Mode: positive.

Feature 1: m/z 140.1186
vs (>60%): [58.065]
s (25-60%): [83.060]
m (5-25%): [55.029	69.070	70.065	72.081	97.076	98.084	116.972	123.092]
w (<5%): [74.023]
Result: C7H14N3+; most likely C7H13N3 as [M+H]+. No structure assigned. Elutes at 9.7 min.
Structure candidates for C7H13N3 [M+H]+, most likely first: Triazabicyclodecene, C1CN=C2NCCCN2C1: 23%; none of these: 77%

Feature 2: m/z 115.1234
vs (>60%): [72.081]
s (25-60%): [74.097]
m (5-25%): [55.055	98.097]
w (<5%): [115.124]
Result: Ion formula C6H15N2+; adduct and structure open. Elutes at 9.6 min.

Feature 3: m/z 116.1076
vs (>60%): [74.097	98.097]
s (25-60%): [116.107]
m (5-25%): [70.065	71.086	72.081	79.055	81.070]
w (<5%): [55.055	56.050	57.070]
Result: Ion formula C6H14NO+; adduct and structure open. Elutes at 9.2 min.

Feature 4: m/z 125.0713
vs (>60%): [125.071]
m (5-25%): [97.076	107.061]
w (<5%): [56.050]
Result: C6H9N2O+; most likely C6H8N2O as [M+H]+. No structure assigned. Elutes at 9.5 min.

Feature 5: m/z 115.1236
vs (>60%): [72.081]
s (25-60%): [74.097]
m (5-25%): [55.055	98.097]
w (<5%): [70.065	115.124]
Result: C6H15N2+; most likely C6H14N2 as [M+H]+. No structure assigned. Elutes at 9.4 min.

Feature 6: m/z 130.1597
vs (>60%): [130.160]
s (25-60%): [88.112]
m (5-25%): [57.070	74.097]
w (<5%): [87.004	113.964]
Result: Ion formula C8H20N+; adduct and structure open. Likely class: Organonitrogen compounds. Elutes at 9.2 min.

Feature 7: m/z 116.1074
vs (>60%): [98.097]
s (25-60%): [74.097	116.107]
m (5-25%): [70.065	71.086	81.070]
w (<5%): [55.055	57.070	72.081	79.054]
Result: Ion formula C6H14NO+; adduct and structure open. Elutes at 9.5 min.

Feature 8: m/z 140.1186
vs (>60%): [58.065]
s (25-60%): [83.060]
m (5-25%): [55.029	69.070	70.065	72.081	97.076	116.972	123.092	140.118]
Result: C7H14N3+; most likely C7H13N3 as [M+H]+. No structure assigned. Elutes at 9.6 min.
Structure candidates for C7H13N3 [M+H]+, most likely first: Triazabicyclodecene, C1CN=C2NCCCN2C1: 23%; none of these: 77%

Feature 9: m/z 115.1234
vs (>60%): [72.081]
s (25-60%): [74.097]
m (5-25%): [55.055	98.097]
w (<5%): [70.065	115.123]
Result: C6H15N2+; most likely C6H14N2 as [M+H]+. No structure assigned. Elutes at 9.6 min.

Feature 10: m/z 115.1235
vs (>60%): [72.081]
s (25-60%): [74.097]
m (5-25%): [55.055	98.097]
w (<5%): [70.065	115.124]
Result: Ion formula C6H15N2+; adduct and structure open. Elutes at 9.7 min.

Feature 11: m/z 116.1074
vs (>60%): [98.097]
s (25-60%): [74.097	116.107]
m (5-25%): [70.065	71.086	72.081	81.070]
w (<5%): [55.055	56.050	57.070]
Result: Ion formula C6H14NO+; adduct and structure open. Elutes at 9.4 min.

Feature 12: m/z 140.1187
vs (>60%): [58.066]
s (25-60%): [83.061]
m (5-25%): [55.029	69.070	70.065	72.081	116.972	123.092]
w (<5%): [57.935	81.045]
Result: C7H14N3+; most likely C7H13N3 as [M+H]+. No structure assigned. Elutes at 9.4 min.
Structure candidates for C7H13N3 [M+H]+, most likely first: Triazabicyclodecene, C1CN=C2NCCCN2C1: 23%; none of these: 77%

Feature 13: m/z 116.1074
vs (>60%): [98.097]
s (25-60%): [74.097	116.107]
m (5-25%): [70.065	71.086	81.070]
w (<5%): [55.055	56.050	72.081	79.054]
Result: Ion formula C6H14NO+; adduct and structure open. Elutes at 9.6 min.

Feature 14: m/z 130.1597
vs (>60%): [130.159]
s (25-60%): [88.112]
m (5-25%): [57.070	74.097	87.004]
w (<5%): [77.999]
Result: Ion formula C8H20N+; adduct and structure open. Elutes at 9.2 min.

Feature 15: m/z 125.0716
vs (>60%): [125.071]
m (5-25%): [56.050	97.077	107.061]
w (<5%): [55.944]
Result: C6H9N2O+; most likely C6H8N2O as [M+H]+. No structure assigned. Elutes at 9.3 min.
Structure candidates for C6H8N2O [M+H]+, most likely first: 2-ethyl-5-methylimidazol-4-one, CCC1=NC(=O)C(C)=N1: 15%; 1-ethenyl-3-methylimidazol-2-one, C=Cn1ccn(C)c1=O: 5%; 4-methyl-2H-1,4-diazepin-3-one, CN1C=CC=NCC1=O: 3%; none of these: 77%

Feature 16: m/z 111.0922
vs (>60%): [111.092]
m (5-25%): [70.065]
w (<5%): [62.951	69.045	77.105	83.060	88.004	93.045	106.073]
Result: Ion formula C6H11N2+; adduct and structure open. Elutes at 9.3 min.

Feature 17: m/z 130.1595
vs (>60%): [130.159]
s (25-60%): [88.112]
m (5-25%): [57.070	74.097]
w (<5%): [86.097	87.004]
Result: Ion formula C8H20N+; adduct and structure open. Elutes at 9.5 min.

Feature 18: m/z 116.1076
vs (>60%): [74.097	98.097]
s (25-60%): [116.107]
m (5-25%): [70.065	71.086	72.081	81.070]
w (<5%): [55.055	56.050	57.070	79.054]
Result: Ion formula C6H14NO+; adduct and structure open. Elutes at 9.3 min.

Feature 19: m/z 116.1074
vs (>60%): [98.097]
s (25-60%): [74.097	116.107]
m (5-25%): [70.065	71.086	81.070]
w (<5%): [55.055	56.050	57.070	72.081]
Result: Ion formula C6H14NO+; adduct and structure open. Elutes at 9.5 min.

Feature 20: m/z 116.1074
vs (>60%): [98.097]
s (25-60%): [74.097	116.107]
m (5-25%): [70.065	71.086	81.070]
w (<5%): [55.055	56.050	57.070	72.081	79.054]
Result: Ion formula C6H14NO+; adduct and structure open. Elutes at 9.7 min.

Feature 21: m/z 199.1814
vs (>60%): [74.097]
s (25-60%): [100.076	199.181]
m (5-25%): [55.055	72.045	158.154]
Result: C11H23N2O+; most likely C11H22N2O as [M+H]+. No structure assigned. Likely class: Organic carbonic acids and derivatives. Elutes at 9.3 min.
Structure candidates for C11H22N2O [M+H]+, most likely first: 3-cyclohexyl-1,1-diethylurea, CCN(CC)C(=O)NC1CCCCC1: 20%; none of these: 80%

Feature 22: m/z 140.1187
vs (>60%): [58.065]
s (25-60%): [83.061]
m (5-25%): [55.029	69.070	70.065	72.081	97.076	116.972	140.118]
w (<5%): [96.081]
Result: C7H14N3+; most likely C7H13N3 as [M+H]+. No structure assigned. Elutes at 9.5 min.
Structure candidates for C7H13N3 [M+H]+, most likely first: Triazabicyclodecene, C1CN=C2NCCCN2C1: 23%; none of these: 77%

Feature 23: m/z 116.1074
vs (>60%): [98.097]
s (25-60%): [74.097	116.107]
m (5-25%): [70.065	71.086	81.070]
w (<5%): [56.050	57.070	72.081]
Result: Ion formula C6H14NO+; adduct and structure open. Elutes at 9.6 min.

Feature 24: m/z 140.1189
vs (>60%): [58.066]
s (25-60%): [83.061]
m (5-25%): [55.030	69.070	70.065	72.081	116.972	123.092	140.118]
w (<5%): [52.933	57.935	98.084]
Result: C7H14N3+; most likely C7H13N3 as [M+H]+. No structure assigned. Elutes at 9.2 min.
Structure candidates for C7H13N3 [M+H]+, most likely first: Triazabicyclodecene, C1CN=C2NCCCN2C1: 23%; none of these: 77%

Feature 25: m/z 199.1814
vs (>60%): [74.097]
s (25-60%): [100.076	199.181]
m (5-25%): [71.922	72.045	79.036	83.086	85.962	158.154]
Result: C11H23N2O+; most likely C11H22N2O as [M+H]+. No structure assigned. Likely class: Organic carbonic acids and derivatives. Elutes at 9.2 min.
Structure candidates for C11H22N2O [M+H]+, most likely first: 3-cyclohexyl-1,1-diethylurea, CCN(CC)C(=O)NC1CCCCC1: 20%; none of these: 80%

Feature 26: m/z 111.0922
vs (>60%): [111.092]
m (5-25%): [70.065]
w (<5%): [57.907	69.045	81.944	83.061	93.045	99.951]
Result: Ion formula C6H11N2+; adduct and structure open. Elutes at 9.4 min.

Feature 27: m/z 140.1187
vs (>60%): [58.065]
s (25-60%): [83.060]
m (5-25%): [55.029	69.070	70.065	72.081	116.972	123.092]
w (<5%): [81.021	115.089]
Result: C7H14N3+; most likely C7H13N3 as [M+H]+. No structure assigned. Elutes at 9.5 min.
Structure candidates for C7H13N3 [M+H]+, most likely first: Triazabicyclodecene, C1CN=C2NCCCN2C1: 23%; none of these: 77%

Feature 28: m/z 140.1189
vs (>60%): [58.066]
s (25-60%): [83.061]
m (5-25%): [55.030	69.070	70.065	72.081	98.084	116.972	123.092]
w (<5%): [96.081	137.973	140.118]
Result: C7H14N3+; most likely C7H13N3 as [M+H]+. No structure assigned. Elutes at 9.3 min.
Structure candidates for C7H13N3 [M+H]+, most likely first: Triazabicyclodecene, C1CN=C2NCCCN2C1: 23%; none of these: 77%

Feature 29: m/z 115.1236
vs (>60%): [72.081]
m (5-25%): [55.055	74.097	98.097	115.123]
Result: C6H15N2+; most likely C6H14N2 as [M+H]+. No structure assigned. Elutes at 9.2 min.

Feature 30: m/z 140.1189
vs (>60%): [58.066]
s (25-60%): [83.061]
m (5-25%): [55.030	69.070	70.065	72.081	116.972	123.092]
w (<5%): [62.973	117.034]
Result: C7H14N3+; most likely C7H13N3 as [M+H]+. No structure assigned. Elutes at 9.2 min.
Structure candidates for C7H13N3 [M+H]+, most likely first: Triazabicyclodecene, C1CN=C2NCCCN2C1: 23%; none of these: 77%

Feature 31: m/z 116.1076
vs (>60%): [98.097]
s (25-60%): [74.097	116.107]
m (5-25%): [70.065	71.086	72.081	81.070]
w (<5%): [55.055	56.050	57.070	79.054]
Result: Ion formula C6H14NO+; adduct and structure open. Elutes at 9.3 min.

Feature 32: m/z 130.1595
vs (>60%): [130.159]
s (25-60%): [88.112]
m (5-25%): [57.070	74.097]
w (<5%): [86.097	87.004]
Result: Ion formula C8H20N+; adduct and structure open. Likely class: Organonitrogen compounds. Elutes at 9.5 min.

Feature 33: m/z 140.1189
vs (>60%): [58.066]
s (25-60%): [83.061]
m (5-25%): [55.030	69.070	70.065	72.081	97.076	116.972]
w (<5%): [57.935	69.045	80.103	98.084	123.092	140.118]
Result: C7H14N3+; most likely C7H13N3 as [M+H]+. No structure assigned. Elutes at 9.4 min.
Structure candidates for C7H13N3 [M+H]+, most likely first: Triazabicyclodecene, C1CN=C2NCCCN2C1: 23%; none of these: 77%

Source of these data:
Mass spectrometer: Q Exactive
Run type: blank
Title: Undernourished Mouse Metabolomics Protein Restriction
